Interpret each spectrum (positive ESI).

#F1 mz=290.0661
strong (>30%): 254.0452 [C14H8NO4+] 198.0560 [C12H8NO2+]
medium (5-30%): 153.0431 199.0624 170.0611 [C11H8NO+] 255.0490 226.0483 [C13H8NO3+] 272.0533 [C14H10NO5+] 152.0361 228.0639 [C13H10NO3+]
weak (<5%): 109.0518 216.0659 [C12H10NO3+] 136.0405 [C7H6NO2+] 273.0530 182.0605 154.0649 124.0409 202.0482
ID: Ion C14H12NO6+, likely [M+H]+ of C14H11NO6; structure open. Estimated probability 0.98. RT 3.0 min.
Structure candidates for C14H11NO6 [M+H]+, most likely first: 0.18 5-(3-carboxy-4-hydroxyanilino)-2-hydroxybenzoic acid, O=C(O)c1cc(Nc2ccc(O)c(C(=O)O)c2)ccc1O; 0.82 other

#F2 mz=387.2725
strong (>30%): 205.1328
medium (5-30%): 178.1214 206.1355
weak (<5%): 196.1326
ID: Composition C20H36N4NaO2+; not identified further. Estimated probability 0.98. RT 3.5 min.

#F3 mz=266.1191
strong (>30%): 249.0901 [C17H13O2+] 191.0867 [C15H11+] 219.0800 [C16H11O+]
medium (5-30%): 192.0874 203.0875 202.0827 229.0809 204.0936 250.0963 161.0597 220.0826 205.0740
weak (<5%): 190.0856 249.0510 193.1001 [C15H13+] 236.0479 231.0809 [C17H11O+] 179.0916
ID: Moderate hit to Anonaine, c1ccc2c(c1)CC1NCCc3cc4c(c-2c31)OCO4; C17H15NO2 as [M+H]+. The formula is firmer than the structure. RT 3.6 min.

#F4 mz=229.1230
strong (>30%): 168.0940 183.1154 [C14H15+] 155.0859 [C12H11+] 153.0715 131.0877 143.0854 [C11H11+] 105.0715
medium (5-30%): 129.0709 [C10H9+] 193.1029 170.1121 141.0708 [C11H9+] 171.0824 184.1232 159.0870 169.0972 155.0620 144.0929 154.0814
ID: Composition C15H17O2+; not identified further. Estimated probability 0.97. RT 4.6 min.

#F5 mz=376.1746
strong (>30%): 149.0583 [C9H9O2+ (piece *CCOC(=O)c1ccccc1)] 105.0324 [C7H5O+ benzoyl]
medium (5-30%): 150.0630 119.0846 [C9H11+] 272.9919 157.1017 [C12H13+] 165.0894
weak (<5%): 295.1784 106.0417 164.9839 144.0602 170.9263 151.0637 273.1121 312.9478 318.1757 246.8294 244.1123
ID: C20H22O6, seen as [M+NH4]+; assigned to Triethylene glycol dibenzoate, O=C(OCCOCCOCCOC(=O)c1ccccc1)c1ccccc1. Likely class: Benzene and substituted derivatives. Estimated probability 0.94. RT 5.7 min.
Structure candidates for C20H22O6 [M+NH4]+, most likely first: 0.94 Triethylene glycol dibenzoate, O=C(OCCOCCOCCOC(=O)c1ccccc1)c1ccccc1; 0.06 other

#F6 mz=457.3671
strong (>30%): 203.1801 [C15H23+] 191.1800 [C14H23+]
medium (5-30%): 189.1589 177.1628 [C13H21+] 192.1798 213.1620 [C16H21+] 149.1302 133.1026 187.1507 204.1777 165.1307 175.1460 168.9812 175.0654 155.0873 170.1761 231.1701 133.0770
ID: Composition C30H49O3+; not identified further. Estimated probability 1.00. RT 5.7 min.
Structure candidates for C30H48O3 [M+H]+, most likely first: 0.06 Oleanolic acid, CC1(C)CCC2(C(=O)O)CCC3(C)C(=CCC4C5(C)CCC(O)C(C)(C)C5CCC43C)C2C1; 0.04 Katonic acid, CC1(C(=O)O)CCC2(C)CCC3(C)C(=CCC4C5(C)CCC(O)C(C)(C)C5CCC43C)C2C1; 0.04 Ursolic acid (Malol), CC1CC(C(=O)O)C2CCC3(C)C(=CCC4C5(C)CCC(O)C(C)(C)C5CCC43C)C2C1C; 0.86 other

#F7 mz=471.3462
strong (>30%): 189.1628 [C14H21+] 201.1632 [C15H21+] 187.1469 [C14H19+]
medium (5-30%): 159.1189 190.1665 191.1806 [C14H23+] 107.0852 [C8H11+] 145.1015 [C11H13+] 133.0987 203.1772 157.0954 109.1011 [C8H13+] 453.3366 [C30H45O3+] 175.1409 221.1812 259.1660 217.1625 234.1639
ID: Composition C30H47O4+; not identified further. Likely class: Prenol lipids. Estimated probability 1.00. RT 6.1 min.

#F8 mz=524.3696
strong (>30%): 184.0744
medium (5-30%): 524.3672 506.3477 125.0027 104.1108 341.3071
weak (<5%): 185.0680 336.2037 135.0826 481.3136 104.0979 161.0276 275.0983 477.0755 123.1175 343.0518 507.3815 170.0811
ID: Composition C26H55NO7P+; not identified further. Likely class: Glycerophospholipids. Estimated probability 0.99. RT 6.6 min.

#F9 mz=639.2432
strong (>30%): 639.2423 [C35H35N4O8+ (precursor)] 552.2362 579.2208 [C33H31N4O6+] 621.2290 [C35H33N4O7+] 535.2330
medium (5-30%): 553.2355 [C33H33N2O6+] 517.2203 580.2299 507.2394 561.2050 [C34H29N2O6+] 506.1989 [C32H28NO5+] 562.2193 480.2188 [C31H30NO4+] 508.2443 [C33H34NO4+] 622.2324 465.1954 536.2398 551.2275 [C32H31N4O5+]
ID: Ion C35H35N4O8+, likely [M+H]+ of C35H34N4O8; structure open. Likely class: Tetrapyrroles and derivatives. Estimated probability 0.94. RT 6.8 min.

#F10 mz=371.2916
strong (>30%): 136.1129 [C9H14N+] 164.1104 182.1203 200.1284 [C10H18NO3+] 155.1060 [C9H15O2+]
medium (5-30%): 134.0977 [C9H12N+] 137.0985 109.1032 165.0969 154.1255 99.0422 149.0565 [C4H9N2O4+] 119.0855 [C9H11+] 189.0474 118.9825 137.1224 263.0828 280.9770
ID: Composition C20H39N2O4+; not identified further. Estimated probability 0.94. RT 6.9 min.

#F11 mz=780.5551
strong (>30%): 184.0722 [C5H15NO4P+]
medium (5-30%): 185.0727 184.0420 191.1684 648.3636 361.0774 243.1965 [C14H27O3+] 106.0646 [C7H8N+] 189.1266 [C13H17O+] 140.0756 682.2224 703.3235 259.1190 553.2267 220.1767 367.2094 735.4222 679.3121
ID: [M+H]+ of PC 36:5, C44H78NO8P (rule-based lipid annotation). Only the total of carbons and double bonds is known. RT 7.0 min.

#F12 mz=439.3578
strong (>30%): 191.1787 [C14H23+] 203.1807 [C15H23+] 147.1184 119.0868 [C9H11+] 205.1933 [C15H25+] 107.0859 [C8H11+] 163.1480 [C12H19+] 192.1822
medium (5-30%): 121.1047 189.1600 249.1898 137.1353 95.0857 [C7H11+] 133.0994 149.1305 171.1250 136.1237 217.1924
ID: Composition C30H47O2+; not identified further. Estimated probability 0.99. RT 8.0 min.

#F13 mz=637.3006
strong (>30%): 637.2982 [C37H41N4O6+ (precursor)] 545.2556 [C34H33N4O3+] 605.2781 [C36H37N4O5+] 546.2624 573.2542 [C35H33N4O4+]
medium (5-30%): 606.2775 563.2662 [C34H35N4O4+] 574.2550 564.2704 607.2790 547.2662 536.2844 460.2279 [C32H30NO2+] 561.2461 [C34H33N4O4+] 535.2812 486.2311 635.1492 211.1001
ID: Ion C37H41N4O6+, likely [M+H]+ of C37H40N4O6; structure open. Likely class: Tetrapyrroles and derivatives. Estimated probability 0.96. RT 8.3 min.
Structure candidates for C37H40N4O6 [M+H]+, most likely first: 0.33 C=Cc1c(C)c2cc3[nH]c(cc4nc(c(CC(=O)OC)c5nc(cc1[nH]2)C(C)=C5C(=O)OC)C(CCC(=O)OC)C4C)c(C)c3C=C; 0.03 C=Cc1cc2cc3[nH]c(cc4nc(cc5nc(cc1[nH]2)C(C)=C5CCC(=O)OC)C(CCC(=O)OC)=C4C)c(C)c3CCC(=O)OC; 0.64 other

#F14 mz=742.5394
strong (>30%): 601.5182 [C39H69O4+] 602.5209
medium (5-30%): 601.4658 164.0126 740.5305 163.1470 [C12H19+] 599.5098 337.2693 137.1343 714.5389 [C40H77NO7P+] 236.0931 [C12H14NO4+] 145.0640 [C10H9O+] 601.3806 265.2545 [C18H33O+] 263.2382 [C18H31O+] 713.5168 [C40H74O8P+] 301.1396 [C11H26O7P+] 598.4941 [C35H69NO4P+]
ID: Lipid: PE 36:3 (C41H76NO8P, [M+H]+). RT 8.3 min.

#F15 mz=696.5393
strong (>30%): 262.2526 [C18H32N+]
medium (5-30%): 263.2557 693.4733 516.4879 321.1325 [C17H21O6+] 280.2617 [C18H34NO+] 694.4644 198.0655 611.4698 [C39H63O5+] 271.1762 127.0399 [C6H7O3+] 504.4684 331.2767 599.5087 634.4494 460.2060 693.5419 203.1253
ID: Composition C40H74NO8+; not identified further. Likely class: Sphingolipids. Estimated probability 0.95. RT 8.6 min.

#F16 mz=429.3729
strong (>30%): 165.0912 [C10H13O2+] 163.1126 [C11H15O+] 177.0947
medium (5-30%): 205.1212 [C13H17O2+] 191.1087 166.0948 219.1384 [C14H19O2+] 149.0995 159.1163 [C12H15+] 167.0743 289.2141 [C19H29O2+] 203.1099 125.0606 [C7H9O2+] 201.1293 233.1541 [C15H21O2+] 95.0864 [C7H11+] 151.0795 189.0914 [C12H13O2+]
ID: Composition C29H49O2+; not identified further. Estimated probability 0.96. RT 9.2 min.

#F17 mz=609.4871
strong (>30%): 165.0918 [C10H13O2+]
medium (5-30%): 181.1235 [C11H17O2+] 111.0478 217.1230 [C14H17O2+] 203.1081 [C13H15O2+] 607.3059 607.4926 163.1171 151.0729
weak (<5%): 166.0976 383.1457 205.1222 551.3251 109.1026 199.1141 175.1131 313.2729 183.1397
ID: Composition C40H65O4+; not identified further. Estimated probability 0.92. RT 9.6 min.

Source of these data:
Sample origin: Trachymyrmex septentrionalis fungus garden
Instrument: maXis
Preparation in this study: Fungus gardens extracted with dichloromethane:methanol 2:1; UltiMate 3000 UPLC, Kinetex C18 1.7 um 50x2.1 mm column, maXis Q-TOF, ESI positive.
Material: fungus garden
Extract: dichloromethane-methanol 2:1
Latitude and longitude as deposited: 35.88 N, 78.76 W
Method: reverse phase C18, ESI positive, maXis Q-TOF
Data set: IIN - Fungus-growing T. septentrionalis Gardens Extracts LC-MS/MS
